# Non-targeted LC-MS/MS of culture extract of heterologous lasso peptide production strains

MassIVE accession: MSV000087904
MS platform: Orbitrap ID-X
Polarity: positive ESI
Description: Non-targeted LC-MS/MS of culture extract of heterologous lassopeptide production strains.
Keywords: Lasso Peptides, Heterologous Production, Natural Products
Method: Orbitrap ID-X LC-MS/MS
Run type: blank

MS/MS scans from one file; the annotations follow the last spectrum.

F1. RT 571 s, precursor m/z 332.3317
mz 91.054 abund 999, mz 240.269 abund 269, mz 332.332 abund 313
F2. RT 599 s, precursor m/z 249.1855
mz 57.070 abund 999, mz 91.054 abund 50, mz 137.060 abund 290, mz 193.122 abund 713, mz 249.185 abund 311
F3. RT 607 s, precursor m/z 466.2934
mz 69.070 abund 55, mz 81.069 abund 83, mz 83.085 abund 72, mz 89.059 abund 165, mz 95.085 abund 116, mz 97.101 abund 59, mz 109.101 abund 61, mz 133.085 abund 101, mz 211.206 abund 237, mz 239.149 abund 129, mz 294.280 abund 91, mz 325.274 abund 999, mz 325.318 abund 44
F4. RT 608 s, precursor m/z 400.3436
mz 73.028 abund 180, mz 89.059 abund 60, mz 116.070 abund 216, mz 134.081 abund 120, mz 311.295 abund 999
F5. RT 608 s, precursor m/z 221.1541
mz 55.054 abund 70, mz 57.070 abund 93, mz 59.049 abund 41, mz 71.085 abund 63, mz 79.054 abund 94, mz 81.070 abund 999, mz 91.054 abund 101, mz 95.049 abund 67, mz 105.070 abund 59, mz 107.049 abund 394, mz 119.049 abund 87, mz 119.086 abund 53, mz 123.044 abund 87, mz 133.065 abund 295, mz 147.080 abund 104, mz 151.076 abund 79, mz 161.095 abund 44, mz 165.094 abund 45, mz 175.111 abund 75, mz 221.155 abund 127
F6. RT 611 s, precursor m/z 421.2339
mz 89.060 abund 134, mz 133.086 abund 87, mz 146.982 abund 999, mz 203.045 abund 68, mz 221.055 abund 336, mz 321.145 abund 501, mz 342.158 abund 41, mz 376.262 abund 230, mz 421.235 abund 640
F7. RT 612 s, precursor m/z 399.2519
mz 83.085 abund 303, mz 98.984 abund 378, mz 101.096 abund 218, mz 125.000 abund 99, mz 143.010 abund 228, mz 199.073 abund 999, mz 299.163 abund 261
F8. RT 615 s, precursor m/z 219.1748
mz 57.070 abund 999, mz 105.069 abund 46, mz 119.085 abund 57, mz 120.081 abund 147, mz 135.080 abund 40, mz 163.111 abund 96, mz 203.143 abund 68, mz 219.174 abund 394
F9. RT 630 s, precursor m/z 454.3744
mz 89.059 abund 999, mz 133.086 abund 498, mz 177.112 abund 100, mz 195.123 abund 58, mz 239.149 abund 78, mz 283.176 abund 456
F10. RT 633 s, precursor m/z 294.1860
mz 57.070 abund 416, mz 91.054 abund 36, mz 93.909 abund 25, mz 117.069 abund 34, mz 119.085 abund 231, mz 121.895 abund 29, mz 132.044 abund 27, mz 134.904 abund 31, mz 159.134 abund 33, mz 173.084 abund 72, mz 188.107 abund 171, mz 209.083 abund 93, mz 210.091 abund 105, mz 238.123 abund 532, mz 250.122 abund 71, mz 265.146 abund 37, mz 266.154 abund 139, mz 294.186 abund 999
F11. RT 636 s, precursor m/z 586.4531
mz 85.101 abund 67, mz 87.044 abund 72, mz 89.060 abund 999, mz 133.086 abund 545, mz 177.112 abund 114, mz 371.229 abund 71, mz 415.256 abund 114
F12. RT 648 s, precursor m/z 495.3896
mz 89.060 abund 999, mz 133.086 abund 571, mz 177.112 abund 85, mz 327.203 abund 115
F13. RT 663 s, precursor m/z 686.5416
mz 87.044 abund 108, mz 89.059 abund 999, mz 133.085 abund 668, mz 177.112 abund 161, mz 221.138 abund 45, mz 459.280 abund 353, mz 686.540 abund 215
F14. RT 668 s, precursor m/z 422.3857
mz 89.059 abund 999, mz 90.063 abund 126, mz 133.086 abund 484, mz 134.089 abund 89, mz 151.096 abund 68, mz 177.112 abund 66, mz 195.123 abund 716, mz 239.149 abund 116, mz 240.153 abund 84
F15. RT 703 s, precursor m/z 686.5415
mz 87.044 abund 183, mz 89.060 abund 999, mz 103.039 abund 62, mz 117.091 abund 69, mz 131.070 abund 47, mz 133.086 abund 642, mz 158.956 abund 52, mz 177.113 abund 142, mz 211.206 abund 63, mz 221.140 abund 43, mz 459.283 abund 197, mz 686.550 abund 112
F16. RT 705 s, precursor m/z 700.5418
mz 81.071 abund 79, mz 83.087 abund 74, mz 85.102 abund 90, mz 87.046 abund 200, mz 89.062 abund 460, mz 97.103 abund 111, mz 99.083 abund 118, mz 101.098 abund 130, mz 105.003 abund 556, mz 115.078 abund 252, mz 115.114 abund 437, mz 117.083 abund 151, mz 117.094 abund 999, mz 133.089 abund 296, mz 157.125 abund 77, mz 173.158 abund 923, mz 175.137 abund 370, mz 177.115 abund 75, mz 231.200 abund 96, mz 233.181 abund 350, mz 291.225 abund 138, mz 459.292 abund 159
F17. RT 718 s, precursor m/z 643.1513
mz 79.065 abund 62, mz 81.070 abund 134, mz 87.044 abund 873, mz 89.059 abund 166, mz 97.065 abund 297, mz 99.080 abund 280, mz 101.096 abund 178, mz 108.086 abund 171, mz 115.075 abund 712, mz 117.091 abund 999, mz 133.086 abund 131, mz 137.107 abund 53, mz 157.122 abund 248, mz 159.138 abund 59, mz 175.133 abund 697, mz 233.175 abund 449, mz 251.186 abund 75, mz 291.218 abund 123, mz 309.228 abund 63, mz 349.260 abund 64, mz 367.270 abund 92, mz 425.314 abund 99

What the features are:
F1 (332.3317): Composition C23H42N+; not identified further. Class: Benzene and substituted derivatives.
Annotated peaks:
- m/z 332.332 precursor
- m/z 240.269 C16H34N+ loss of C7H8
- m/z 91.054 C7H7+
F2 (249.1855): Composition C16H25O2+; not identified further. (p = 1.00).
Annotated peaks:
- m/z 249.185 precursor
- m/z 193.122 C12H17O2+ loss of C4H8
- m/z 137.060 C8H9O2+
- m/z 91.054 C7H7+
- m/z 57.070 C4H9+
F3 (466.2934): Level 3: LPE 17:1 | C22H44NO7P | [M+H]+.
Annotated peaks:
- m/z 325.274 C20H37O3+
- m/z 294.280 C19H36NO+
- m/z 211.206 C14H27O+
- m/z 109.101 C8H13+
- m/z 97.101 C7H13+
- m/z 95.085 C7H11+
- m/z 89.059 C4H9O2+
- m/z 83.085 C6H11+
- m/z 81.069 C6H9+
- m/z 69.070 C5H9+
F4 (400.3436): Composition C23H46NO4+; not identified further.
Annotated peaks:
- m/z 311.295 C20H39O2+ loss of C3H7NO2
- m/z 134.081 C5H12NO3+
- m/z 116.070 C5H10NO2+
- m/z 73.028 C3H5O2+
F5 (221.1541): C14H21O2+; most likely C14H20O2 as [M+H]+. No structure assigned. Class: Organooxygen compounds.
Chance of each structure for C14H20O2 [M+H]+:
- 1-(2-ethoxyphenyl)-4-methylpentan-1-one, CCOc1ccccc1C(=O)CCC(C)C, p=21%
- 1-(4-ethoxyphenyl)-4-methylpentan-1-one, CCOc1ccc(C(=O)CCC(C)C)cc1, p=6%
- not listed, p=73%
Annotated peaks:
- m/z 221.155 precursor
- m/z 175.111 C12H15O+ loss of C2H6O
- m/z 151.076 C9H11O2+ loss of C5H10
- m/z 147.080 C10H11O+ loss of C4H10O
- m/z 133.065 C9H9O+ loss of C5H12O
- m/z 123.044 C7H7O2+ loss of C7H14
- m/z 119.086 C9H11+
- m/z 119.049 C8H7O+
- m/z 107.049 C7H7O+
- m/z 105.070 C8H9+
- m/z 95.049 C6H7O+
- m/z 91.054 C7H7+
- m/z 81.070 C6H9+
- m/z 79.054 C6H7+
- m/z 71.085 C5H11+
- m/z 59.049 C3H7O+
- m/z 57.070 C4H9+
- m/z 55.054 C4H7+
F6 (421.2339): Neutral formula C18H39O7P ([M+Na]+); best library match Tri(butoxyethyl)phosphate, SMILES CCCCOCCOP(=O)(OCCOCCCC)OCCOCCCC. (Organic acids and derivatives / Organic phosphoric acids and derivatives).
Annotated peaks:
- m/z 421.235 precursor
- m/z 221.055 C6H15NaO5P+
- m/z 203.045 C6H13NaO4P+
- m/z 146.982 C2H5NaO4P+
F7 (399.2519): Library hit: Tri(butoxyethyl)phosphate; C18H39O7P; [M+H]+; CCCCOCCOP(=O)(OCCOCCCC)OCCOCCCC. Compound class: Organic acids and derivatives / Organic phosphoric acids and derivatives.
Annotated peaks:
- m/z 299.163 C12H28O6P+ (piece *OP(=O)(OCCOCCCC)OCCOCCCC)
- m/z 199.073 C6H16O5P+
- m/z 143.010 C2H8O5P+
- m/z 125.000 C2H6O4P+
- m/z 101.096 C6H13O+ (piece *CCOCCCC)
- m/z 98.984 H4O4P+
- m/z 83.085 C6H11+
F8 (219.1748): The ion is best explained as C15H23O+.
Annotated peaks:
- m/z 219.174 precursor
- m/z 203.143 C14H19O+ loss of CH4
- m/z 163.111 C11H15O+ loss of C4H8
- m/z 135.080 C9H11O+ loss of C6H12
- m/z 119.085 C9H11+
- m/z 105.069 C8H9+
- m/z 57.070 C4H9+
F9 (454.3744): C23H52NO7+; most likely C23H48O7 as [M+NH4]+. No structure assigned. Class: Organooxygen compounds. (p = 0.98).
Chance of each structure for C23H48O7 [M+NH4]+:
- CCCCCCCCCCCOCCOCCOCCOCCOCCOCCO, p=13%
- CCCCCCCCCC(C)OCCOCCOCCOCCOCCOCCO (in silico), p=11%
- CCCCCCC(CCCC)OCCOCCOCCOCCOCCOCCO, p=3%
- CCCCCCCCC(CC)OCCOCCOCCOCCOCCOCCO (in silico), p=3%
- not listed, p=70%
Annotated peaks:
- m/z 283.176 C12H27O7+
- m/z 239.149 C10H23O6+
- m/z 195.123 C8H19O5+
- m/z 89.059 C4H9O2+
F10 (294.1860): C20H24NO+; most likely C20H23NO as [M+H]+. No structure assigned.
Annotated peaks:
- m/z 294.186 precursor
- m/z 266.154 C18H20NO+ loss of C2H4
- m/z 250.122 C17H16NO+ loss of C3H8
- m/z 238.123 C16H16NO+ loss of C4H8
- m/z 210.091 C14H12NO+ loss of C6H12
- m/z 209.083 C14H11NO+•
- m/z 188.107 C12H14NO+
- m/z 173.084 C11H11NO+•
- m/z 132.044 C8H6NO+
- m/z 119.085 C9H11+
- m/z 117.069 C9H9+
- m/z 91.054 C7H7+
- m/z 57.070 C4H9+
F11 (586.4531): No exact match. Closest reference: Polidocanol, CCCCCCCCCCCCOCCOCCOCCOCCOCCOCCOCCOCCOCCO ([M+NH4]+ 600.4681), shifted by -14.0157 (-CH2). 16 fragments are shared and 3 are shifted. Ion C29H64NO10+, neutral C29H60O10. Suggests one CH2 fewer (demethylated form or lower homolog). Treat the relationship as a lead only.
Annotated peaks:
- m/z 89.060 C4H9O2+
- m/z 87.044 C4H7O2+
- m/z 85.101 C6H13+
F12 (495.3896): C26H55O8+; most likely C26H54O8 as [M+H]+. No structure assigned. Class: Organooxygen compounds.
Chance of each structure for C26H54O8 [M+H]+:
- Dodecylheptaglycol, CCCCCCCCCCCCOCCOCCOCCOCCOCCOCCOCCO, p=45%
- CCCCCCCC(CCCC)OCCOCCOCCOCCOCCOCCOCCO, p=4%
- CCCCCCCCCCC(C)OCCOCCOCCOCCOCCOCCOCCO (in silico), p=3%
- not listed, p=48%
Annotated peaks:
- m/z 89.060 C4H9O2+
F13 (686.5416): C35H76NO11+; most likely C35H72O11 as [M+NH4]+. No structure assigned.
Chance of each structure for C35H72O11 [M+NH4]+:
- CCCCCCCCCCCCCCCOCCOCCOCCOCCOCCOCCOCCOCCOCCOCCO, p=33%
- CCCCCCCCCCCCCC(C)OCCOCCOCCOCCOCCOCCOCCOCCOCCOCCO (in silico), p=4%
- not listed, p=63%
Annotated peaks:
- m/z 686.540 precursor
- m/z 459.280 C20H43O11+
- m/z 221.138 C10H21O5+
- m/z 89.059 C4H9O2+
- m/z 87.044 C4H7O2+
F14 (422.3857): C23H52NO5+; most likely C23H48O5 as [M+NH4]+. No structure assigned.
Chance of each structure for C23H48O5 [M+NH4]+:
- 2-[2-[2-(2-pentadecoxyethoxy)ethoxy]ethoxy]ethanol, CCCCCCCCCCCCCCCOCCOCCOCCOCCO, p=48%
- not listed, p=52%
Annotated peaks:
- m/z 195.123 C8H19O5+
- m/z 151.096 C6H15O4+
F15 (686.5415): C35H76NO11+; most likely C35H72O11 as [M+NH4]+. No structure assigned.
Chance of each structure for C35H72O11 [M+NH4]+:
- CCCCCCCCCCCCCCCOCCOCCOCCOCCOCCOCCOCCOCCOCCOCCO, p=33%
- CCCCCCCCCCCCCC(C)OCCOCCOCCOCCOCCOCCOCCOCCOCCOCCO (in silico), p=4%
- not listed, p=63%
Annotated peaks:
- m/z 211.206 C14H27O+
- m/z 131.070 C6H11O3+
- m/z 117.091 C6H13O2+
- m/z 103.039 C4H7O3+
- m/z 89.060 C4H9O2+
- m/z 87.044 C4H7O2+
F16 (700.5418): Unassigned.
F17 (643.1513): Formula C27H30O18 ([M+H]+), rings plus double bonds: 13. No structure assigned.
Annotated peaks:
- m/z 175.133 C9H19O3+
- m/z 159.138 C9H19O2+
- m/z 157.122 C9H17O2+
- m/z 117.091 C6H13O2+
- m/z 115.075 C6H11O2+
- m/z 101.096 C6H13O+
- m/z 99.080 C6H11O+
- m/z 97.065 C6H9O+
- m/z 89.059 C4H9O2+
- m/z 87.044 C4H7O2+
- m/z 81.070 C6H9+
